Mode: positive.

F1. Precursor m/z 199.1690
181.159[37%][C12H21O+ (loss of H2O)] 163.148[100%][C12H19+ (loss of 2 H2O)] 121.101[38%][C9H13+ (loss of C3H10O2)] 111.117[48%][C8H15+ (loss of C4H8O2)] 107.085[50%][C8H11+ (loss of C4H12O2)] 97.101[59%][C7H13+] 97.065[29%][C6H9O+] 95.085[35%][C7H11+] 93.070[26%][C7H9+] 83.085[81%][C6H11+] 81.070[49%][C6H9+] 69.070[99%][C5H9+] 57.070[29%][C4H9+] 55.055[39%][C4H7+]
Identity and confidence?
The ion is C12H23O2+. May be an in-source fragment. Estimated probability 1.00. RT = 5.7 min

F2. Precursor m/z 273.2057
273.206[100%][C15H29O4+ precursor] 209.190[39%][C14H25O+ (loss of CH2O2 + H2O)] 191.179[63%][C14H23+ (loss of CH6O4)] 135.117[53%][C10H15+] 121.101[43%][C9H13+] 109.101[41%][C8H13+] 107.086[24%][C8H11+] 97.101[32%][C7H13+] 95.085[74%][C7H11+] 83.085[41%][C6H11+] 81.070[49%][C6H9+] 69.070[44%][C5H9+] 67.054[24%][C5H7+] 57.070[32%][C4H9+]
Identity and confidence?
Ion C15H29O4+, likely [M+H]+ of C15H28O4; structure open. Estimated probability 0.99. RT = 5.8 min.
Chance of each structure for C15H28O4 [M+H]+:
- Pentadecanedioic acid, O=C(O)CCCCCCCCCCCCCC(=O)O: 46%
- none of these: 54%

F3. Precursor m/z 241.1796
205.158[20%][C14H21O+ (loss of 2 H2O)] 187.148[22%][C14H19+ (loss of 3 H2O)] 177.164[100%][C13H21+ (loss of CH2O2 + H2O)] 135.117[26%][C10H15+] 121.101[64%][C9H13+] 109.101[17%][C8H13+] 107.085[23%][C8H11+] 97.101[14%][C7H13+] 95.085[33%][C7H11+] 93.070[33%][C7H9+] 81.070[22%][C6H9+] 67.054[13%][C5H7+] 57.070[18%][C4H9+] 55.055[11%][C4H7+]
What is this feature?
Ion C14H25O3+, likely [M+H]+ of C14H24O3; structure open. Estimated probability 0.80. RT = 5.8 min

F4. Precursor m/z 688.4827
247.153[4%] 227.128[5%][C12H19O4+] 189.112[11%][C9H17O4+] 175.133[8%][C9H19O3+] 132.074[4%] 131.070[100%][C6H11O3+] 125.096[3%] 118.086[3%] 117.091[21%][C6H13O2+] 115.075[3%] 103.075[13%][C5H11O2+] 100.076[8%] 59.049[100%][C3H7O+] 57.034[4%][C3H5O+]
What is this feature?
Ion C33H70NO13+, likely [M+NH4]+ of C33H66O13; structure open. Likely class: Organooxygen compounds. Estimated probability 0.94. RT = 5.8 min.
Chance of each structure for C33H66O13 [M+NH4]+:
- CC(O)COC(C)COC(C)COC(C)COC(C)COC(C)COC(C)COC(C)COC(C)COC(C)COC(C)C(=O)O (in silico): 10%
- CC(O)COC(C)COC(C)COC(C)COC(C)COC(C)COC(C)COC(C)COC(C)COC(C)COCCC(=O)O: 8%
- none of these: 82%

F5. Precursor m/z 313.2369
295.226[19%][C18H31O3+ (loss of H2O)] 277.216[11%][C18H29O2+ (loss of 2 H2O)] 149.023[39%] 129.055[11%][C6H9O3+] 127.112[13%][C8H15O+] 111.044[12%][C6H7O2+] 109.101[12%][C8H13+] 101.060[22%][C5H9O2+] 97.101[11%][C7H13+] 95.085[17%][C7H11+] 91.054[100%][C7H7+] 83.085[14%][C6H11+] 81.070[14%][C6H9+] 69.070[13%][C5H9+]
What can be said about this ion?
The ion is C18H33O4+. Estimated probability 1.00. RT = 5.8 min

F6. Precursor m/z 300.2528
283.247[11%] 282.242[100%][C17H32NO2+ (loss of H2O)] 254.247[9%][C16H32NO+ (loss of CH2O2)] 130.159[10%][C8H20N+] 121.101[10%][C9H13+] 109.101[17%][C8H13+] 97.101[14%][C7H13+] 95.085[24%][C7H11+] 83.085[17%][C6H11+] 81.070[19%][C6H9+] 71.086[9%][C5H11+] 69.070[16%][C5H9+] 67.054[11%][C5H7+] 57.070[12%][C4H9+]
Which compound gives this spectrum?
The ion is C17H34NO3+. Estimated probability 1.00. RT = 5.9 min

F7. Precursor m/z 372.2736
354.263[3%] 269.267[26%] 268.263[100%][C17H34NO+] 129.054[2%] 128.070[13%][C6H10NO2+] 111.044[5%][C6H7O2+] 100.076[5%][C5H10NO+] 95.085[2%]
What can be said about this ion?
The ion is C20H38NO5+. Another ion of the same compound would help confirm this. Estimated probability 0.91. RT = 5.9 min

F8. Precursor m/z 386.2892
368.279[53%][C21H38NO4+ (loss of H2O)] 189.112[48%][C9H17O4+] 184.133[31%][C10H18NO2+] 170.117[51%][C9H16NO2+] 125.096[53%][C8H13O+] 121.101[29%][C9H13+] 109.101[40%][C8H13+] 107.085[29%][C8H11+] 97.101[56%][C7H13+] 95.085[100%][C7H11+] 83.085[61%][C6H11+] 81.070[53%][C6H9+] 69.070[36%][C5H9+] 67.054[32%][C5H7+]
Which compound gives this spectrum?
Ion C21H40NO5+, likely [M+H]+ of C21H39NO5; structure open. Estimated probability 0.84. RT = 5.9 min

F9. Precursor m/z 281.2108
281.211[88%][C17H29O3+ precursor] 263.200[100%][C17H27O2+ (loss of H2O)] 235.205[22%][C16H27O+ (loss of CH2O2)] 165.127[23%] 121.101[22%][C9H13+] 109.101[32%][C8H13+] 107.085[26%][C8H11+] 97.101[25%][C7H13+] 95.085[52%][C7H11+] 83.085[44%][C6H11+] 81.070[40%][C6H9+] 71.086[24%][C5H11+] 69.070[39%][C5H9+] 57.070[30%][C4H9+]
Identity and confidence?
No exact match. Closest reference: FA 18:2;O3 ([M+H-2H2O]+ 293.2111), shifted by -12.0000 (-C). Ion formula C17H29O3+. The link is tentative. RT = 5.9 min

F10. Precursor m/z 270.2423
270.242[74%][C16H32NO2+ precursor] 251.200[44%] 217.195[44%][C16H25+ (loss of 2 H2O + NH3)] 123.117[40%][C9H15+] 121.101[49%][C9H13+] 109.101[60%][C8H13+] 99.080[82%][C6H11O+] 97.101[66%][C7H13+] 95.085[100%][C7H11+] 83.085[65%][C6H11+] 81.070[84%][C6H9+] 71.085[80%][C5H11+] 69.070[80%][C5H9+] 57.070[43%][C4H9+]
Best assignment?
The ion is C16H32NO2+. Estimated probability 0.99. RT = 5.9 min

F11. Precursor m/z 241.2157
205.195[83%][C15H25+ (loss of 2 H2O)] 177.164[61%][C13H21+ (loss of C2H8O2)] 149.132[49%] 135.117[70%] 121.101[100%][C9H13+] 107.085[52%][C8H11+] 97.101[66%][C7H13+] 95.085[82%][C7H11+] 93.070[57%][C7H9+] 83.085[81%][C6H11+] 81.070[72%][C6H9+] 71.086[53%][C5H11+] 69.070[92%][C5H9+] 57.070[84%][C4H9+]
Which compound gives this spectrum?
Level 3: related to the [M+H-H2O]+ ion of 16-hydroxypalmitic acid, O=C(O)CCCCCCCCCCCCCCCO, with -CH2 (-14.0157 Da). Ion formula C15H29O2+. Treat the relationship as a lead only. RT = 6.0 min

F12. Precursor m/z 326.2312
156.065[100%][C7H10NO3+] 149.060[97%][C9H9O2+] 135.117[48%][C10H15+] 121.101[51%][C9H13+] 110.060[35%][C6H8NO+] 109.101[57%][C8H13+] 105.033[77%][C7H5O+] 97.101[37%][C7H13+] 95.085[80%][C7H11+] 83.085[45%][C6H11+] 81.070[70%][C6H9+] 69.070[56%][C5H9+] 67.054[32%][C5H7+] 57.070[34%][C4H9+]
Which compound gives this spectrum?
Ion C18H32NO4+, likely [M+H]+ of C18H31NO4; structure open. Estimated probability 0.74. RT = 6.0 min

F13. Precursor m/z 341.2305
213.185[12%][C13H25O2+] 195.174[26%][C13H23O+] 177.163[30%][C13H21+] 158.976[15%] 147.065[27%][C6H11O4+] 129.054[56%][C6H9O3+] 121.101[13%][C9H13+] 111.044[100%][C6H7O2+] 105.033[15%][C7H5O+] 101.060[84%][C5H9O2+] 95.085[15%][C7H11+] 83.049[21%][C5H7O+] 69.070[24%][C5H9+] 55.054[20%][C4H7+]
What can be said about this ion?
Tentative composition C19H33O5+. Another ion of the same compound would help confirm this. Estimated probability 0.52. RT = 6.0 min

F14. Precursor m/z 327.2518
327.253[87%][C19H35O4+ precursor] 271.226[46%] 135.117[40%][C10H15+] 123.117[34%][C9H15+] 121.101[36%][C9H13+] 111.044[33%] 109.101[67%][C8H13+] 101.060[29%] 97.101[53%][C7H13+] 95.085[100%][C7H11+] 83.085[69%][C6H11+] 81.070[74%][C6H9+] 69.070[67%][C5H9+] 67.054[30%][C5H7+]
Which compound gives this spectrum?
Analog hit: MG 18:1 | [M+H]+ | delta -30.0470 | -C2H6. So [M+H]+ of C19H34O4. The link is tentative. RT = 6.0 min

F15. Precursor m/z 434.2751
399.236[27%][C21H35O7+ (loss of H2O + NH3)] 327.216[71%][C18H31O5+] 199.169[85%][C12H23O2+] 181.158[47%][C12H21O+] 163.148[48%][C12H19+] 147.065[80%][C6H11O4+] 129.054[100%][C6H9O3+] 111.044[100%][C6H7O2+] 109.101[29%][C8H13+] 101.060[78%][C5H9O2+] 95.085[50%][C7H11+] 83.085[30%][C6H11+] 81.070[44%][C6H9+] 69.070[27%][C5H9+]
Identity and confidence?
Ion C21H40NO8+, likely [M+NH4]+ of C21H36O8; structure open. Estimated probability 0.97. RT = 6.0 min

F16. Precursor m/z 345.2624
309.242[60%][C19H33O3+ (loss of 2 H2O)] 211.205[65%][C14H27O+] 175.096[43%][C8H15O4+] 129.091[59%][C7H13O2+] 125.096[21%][C8H13O+] 111.080[56%][C7H11O+] 109.101[26%][C8H13+] 97.101[37%][C7H13+] 95.085[49%][C7H11+] 91.054[26%][C7H7+] 83.085[100%][C6H11+] 81.070[41%][C6H9+] 69.070[54%][C5H9+] 55.055[26%][C4H7+]
Annotation?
The ion is C19H37O5+. Another ion of the same compound would help confirm this. Estimated probability 0.93. RT = 6.0 min

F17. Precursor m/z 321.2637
195.123[7%][C8H19O5+] 171.174[6%][C11H23O+] 151.096[8%][C6H15O4+] 133.086[17%] 113.132[4%][C8H17+] 89.060[26%] 85.101[3%] 72.089[3%] 71.086[100%][C5H11+] 69.070[3%] 59.049[19%][C3H7O+] 57.070[63%][C4H9+]
Best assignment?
Ion C17H37O5+, likely [M+H]+ of C17H36O5; structure open. Estimated probability 0.99. RT = 6.0 min.
Chance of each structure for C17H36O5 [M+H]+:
- 2-[2-[2-(2-nonoxyethoxy)ethoxy]ethoxy]ethanol, CCCCCCCCCOCCOCCOCCOCCO: 34%
- 2-[2-[2-[2-(3-methyloctoxy)ethoxy]ethoxy]ethoxy]ethanol, CCCCCC(C)CCOCCOCCOCCOCCO: 4%
- 2-[2-[2-[2-(2-methyloctoxy)ethoxy]ethoxy]ethoxy]ethanol, CCCCCCC(C)COCCOCCOCCOCCO: 3%
- 2-[2-[2-[2-(7-methyloctoxy)ethoxy]ethoxy]ethoxy]ethanol, CC(C)CCCCCCOCCOCCOCCOCCO: 3%
- none of these: 56%

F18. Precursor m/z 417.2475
327.216[25%][C18H31O5+ (loss of C3H6O3)] 199.169[54%][C12H23O2+] 181.158[43%][C12H21O+] 163.148[44%][C12H19+] 147.065[73%][C6H11O4+] 137.060[31%][C8H9O2+] 129.054[91%][C6H9O3+] 119.085[23%][C9H11+] 111.044[100%][C6H7O2+] 101.060[91%][C5H9O2+] 95.085[32%][C7H11+] 83.085[28%][C6H11+] 81.070[35%][C6H9+] 55.054[22%][C4H7+]
What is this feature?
Ion C21H37O8+, likely [M+H]+ of C21H36O8; structure open. Estimated probability 0.92. RT = 6.0 min

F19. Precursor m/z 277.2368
151.096[29%][C6H15O4+] 133.086[17%] 130.086[4%] 107.070[5%][C4H11O3+] 89.060[100%] 85.101[23%][C6H13+] 73.065[2%] 71.086[44%][C5H11+] 69.070[3%] 57.070[22%][C4H9+]
Annotation?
The ion is C15H33O4+. Estimated probability 1.00. RT = 6.1 min

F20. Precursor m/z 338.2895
322.267[7%] 321.263[57%][C17H37O5+ (loss of NH3)] 215.200[5%] 195.123[38%][C8H19O5+] 177.112[11%] 151.096[5%][C6H15O4+] 133.086[40%] 107.070[7%][C4H11O3+] 89.060[100%] 85.101[20%][C6H13+] 73.065[3%] 71.086[36%][C5H11+] 69.070[4%] 57.070[17%][C4H9+]
Best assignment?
Ion C17H40NO5+, likely [M+NH4]+ of C17H36O5; structure open. Estimated probability 1.00. RT = 6.1 min.
Chance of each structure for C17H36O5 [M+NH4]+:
- 2-[2-[2-(2-nonoxyethoxy)ethoxy]ethoxy]ethanol, CCCCCCCCCOCCOCCOCCOCCO: 29%
- 2-[2-[2-[2-(7-methyloctoxy)ethoxy]ethoxy]ethoxy]ethanol, CC(C)CCCCCCOCCOCCOCCOCCO: 18%
- 2-[2-[2-[2-(6-methyloctoxy)ethoxy]ethoxy]ethoxy]ethanol, CCC(C)CCCCCOCCOCCOCCOCCO: 9%
- none of these: 44%

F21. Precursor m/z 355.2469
217.143[32%] 203.128[100%] 189.112[77%][C9H17O4+] 139.112[78%][C9H15O+] 135.117[38%][C10H15+] 125.096[70%][C8H13O+] 121.101[59%][C9H13+] 107.085[32%][C8H11+] 97.101[66%][C7H13+] 95.085[39%][C7H11+] 93.070[30%][C7H9+] 83.085[34%][C6H11+] 81.070[50%][C6H9+] 69.070[37%][C5H9+]
What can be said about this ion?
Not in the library, but it fragments like FA 18:2;O offset by +58.0055 = +C2H2O2. That gives C20H34O5 ([M+H]+). The formula is firmer than the structure. RT = 6.1 min

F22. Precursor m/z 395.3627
395.362[100%][C24H47N2O2+ precursor] 378.355[6%] 377.352[32%][C24H45N2O+ (loss of H2O)] 198.204[4%] 197.201[49%][C12H25N2+] 180.175[4%][C12H22N+] 109.101[4%][C8H13+] 107.086[4%][C8H11+] 103.039[6%] 95.085[7%][C7H11+] 83.085[4%][C6H11+] 81.070[7%][C6H9+] 71.086[10%][C5H11+] 57.070[7%][C4H9+]
Identity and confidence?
Tentative composition C24H47N2O2+. Estimated probability 0.83. RT = 6.1 min

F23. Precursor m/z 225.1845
207.174[40%][C14H23O+ (loss of H2O)] 189.163[46%][C14H21+ (loss of 2 H2O)] 179.179[29%] 133.101[19%] 123.117[42%][C9H15+] 109.101[73%][C8H13+] 97.101[40%][C7H13+] 95.085[100%][C7H11+] 83.085[37%][C6H11+] 81.070[73%][C6H9+] 69.070[31%][C5H9+] 67.054[34%][C5H7+] 57.070[24%][C4H9+] 55.055[20%][C4H7+]
Which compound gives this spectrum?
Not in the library, but it fragments like FA 16:1 offset by -30.0470 = -C2H6. Likely C14H24O2, observed as [M+H]+. The link is tentative. RT = 6.1 min

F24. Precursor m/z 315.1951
315.195[79%][C20H27O3+ precursor] 269.190[8%][C19H25O+ (loss of CH2O2)] 227.143[6%][C16H19O+ (loss of C4H8O2)] 213.127[5%][C15H17O+] 199.111[9%][C14H15O+] 188.115[7%] 187.111[100%][C13H15O+] 150.063[5%] 149.060[88%][C9H9O2+] 105.033[13%][C7H5O+] 95.085[7%][C7H11+] 91.054[5%][C7H7+] 81.070[6%][C6H9+] 57.070[4%][C4H9+]
Which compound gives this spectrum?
The ion is C20H27O3+. Likely class: Prenol lipids. Estimated probability 1.00. RT = 6.2 min

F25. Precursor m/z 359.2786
323.258[81%] 189.112[58%] 135.117[39%][C10H15+] 129.091[41%][C7H13O2+] 125.096[100%][C8H13O+] 121.101[40%][C9H13+] 109.101[53%][C8H13+] 107.085[42%][C8H11+] 97.101[94%][C7H13+] 95.085[82%][C7H11+] 83.085[90%][C6H11+] 81.070[71%][C6H9+] 69.070[66%][C5H9+] 55.055[40%][C4H7+]
Identity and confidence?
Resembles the [M+H]+ spectrum of Methyl 12-hydroxyoctadecanoate (CCCCCCC(O)CCCCCCCCCCC(=O)OC, m/z 315.2894); the precursor differs by +CO2. So [M+H]+ of C20H38O5. The link is tentative. RT = 6.3 min

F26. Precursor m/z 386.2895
221.190[51%][C15H25O+] 203.179[63%][C15H23+] 125.096[44%][C8H13O+] 121.101[42%][C9H13+] 114.055[59%][C5H8NO2+] 109.101[52%][C8H13+] 97.101[69%][C7H13+] 95.085[100%][C7H11+] 83.085[64%][C6H11+] 81.070[80%][C6H9+] 71.086[36%][C5H11+] 69.070[56%][C5H9+] 67.054[37%][C5H7+] 57.070[44%][C4H9+]
Best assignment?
Ion C21H40NO5+, likely [M+H]+ of C21H39NO5; structure open. Estimated probability 0.84. RT = 6.3 min

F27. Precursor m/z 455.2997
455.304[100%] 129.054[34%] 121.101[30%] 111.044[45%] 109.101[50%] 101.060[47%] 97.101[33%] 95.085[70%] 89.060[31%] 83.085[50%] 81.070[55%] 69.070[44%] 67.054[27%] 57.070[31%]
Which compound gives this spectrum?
Unknown. RT = 6.4 min

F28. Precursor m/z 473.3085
455.300[53%][C25H43O7+ (loss of H2O)] 377.326[55%] 327.252[38%][C19H35O4+] 203.091[41%][C9H15O5+] 185.081[57%][C9H13O4+] 129.054[39%][C6H9O3+] 111.044[52%][C6H7O2+] 109.101[34%][C8H13+] 101.060[100%][C5H9O2+] 95.085[44%][C7H11+] 83.085[44%][C6H11+] 81.070[37%][C6H9+] 69.070[34%][C5H9+] 57.070[35%][C4H9+]
Best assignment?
The ion is C25H45O8+. Estimated probability 0.98. RT = 6.5 min

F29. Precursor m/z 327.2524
327.253[100%][C19H35O4+ precursor] 310.274[34%] 123.117[27%][C9H15+] 111.117[16%][C8H15+] 109.101[44%][C8H13+] 100.076[16%] 97.101[31%][C7H13+] 95.085[82%][C7H11+] 83.085[35%][C6H11+] 81.070[64%][C6H9+] 71.086[19%][C5H11+] 69.070[38%][C5H9+] 67.054[30%][C5H7+] 57.070[30%][C4H9+]
What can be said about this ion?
The ion is C19H35O4+. Estimated probability 1.00. May be an in-source fragment of F28. RT = 6.5 min

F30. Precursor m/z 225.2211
225.221[44%][C15H29O+ precursor] 123.117[36%][C9H15+] 109.101[60%][C8H13+] 99.080[93%][C6H11O+] 97.101[32%][C7H13+] 95.085[78%][C7H11+] 85.065[52%][C5H9O+] 83.085[52%][C6H11+] 81.070[65%][C6H9+] 71.086[100%][C5H11+] 71.049[39%][C4H7O+] 69.070[57%][C5H9+] 67.054[31%][C5H7+] 57.070[70%][C4H9+]
What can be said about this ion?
The ion is C15H29O+. Estimated probability 1.00. RT = 6.6 min

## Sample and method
Source given for the study: built environment
Instrument: Q Exactive
Study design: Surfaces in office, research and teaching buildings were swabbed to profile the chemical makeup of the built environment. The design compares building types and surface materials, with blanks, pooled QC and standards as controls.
Extract: 50% ethanol
Setting: office building
Material: metal surface swab
Surface location: stair_handrail
Method: C18 positive ESI Q Exactive Plus
Data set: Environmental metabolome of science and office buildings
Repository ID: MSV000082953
